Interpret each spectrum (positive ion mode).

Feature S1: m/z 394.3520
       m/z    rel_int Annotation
   89.0598         88
  107.0700          3
  133.0859         33
  151.0967          3
  177.1120          6
  194.1176          4
  195.1229        100 C8H19O5+
-> C21H48NO5+; most likely C21H44O5 as [M+NH4]+. No structure assigned. Estimated probability 0.98.
Ranked candidates for C21H44O5 [M+NH4]+: 2-[2-[2-(2-tridecoxyethoxy)ethoxy]ethoxy]ethanol, CCCCCCCCCCCCCOCCOCCOCCOCCO (0.13); 2-[2-[2-(2-tridecan-7-yloxyethoxy)ethoxy]ethoxy]ethanol, CCCCCCC(CCCCCC)OCCOCCOCCOCCO (0.06); CCCCCCCCCCCC(C)OCCOCCOCCOCCO (in silico) (0.04); none of these (0.77)

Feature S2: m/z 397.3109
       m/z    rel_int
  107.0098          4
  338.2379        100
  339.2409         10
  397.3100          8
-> No confident match or formula.

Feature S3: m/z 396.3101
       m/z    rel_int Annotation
   55.0543          3
   57.0701          4    C4H9+
   60.0810         17  C3H10N+
   67.0542          4    C5H7+
   69.0698         12    C5H9+
   81.0695          4    C6H9+
   83.0852          3
   85.0284        100  C4H5O2+
  100.1118         10  C6H14N+
  144.1021          4
  194.1173          7 C11H16NO2+
  195.9951          9
  396.3109         56 C23H42NO4+ precursor
-> Ion formula C23H42NO4+; adduct and structure open. Estimated probability 1.00.

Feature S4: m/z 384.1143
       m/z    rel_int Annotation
  136.0615         15 C5H6N5+ protonated adenine
  162.0770         18
  188.0563          8 C8H6N5O+
  192.0510         12
  194.1170         29
  195.0874          8
  195.9957          5
  196.1329          7
  206.0666          7
  234.0613         11
  252.0718        100
  384.1140         22 C14H18N5O8+ precursor
-> S-N6-succinyladenosine, C14H17N5O8, [M+H]+, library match (level 2). SMILES O=C(O)CC(Nc1ncnc2c1ncn2C1OC(CO)C(O)C1O)C(=O)O Stereochemistry is not determined.

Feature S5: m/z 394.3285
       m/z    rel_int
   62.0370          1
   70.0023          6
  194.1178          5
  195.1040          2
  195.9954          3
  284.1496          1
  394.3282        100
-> Unassigned.
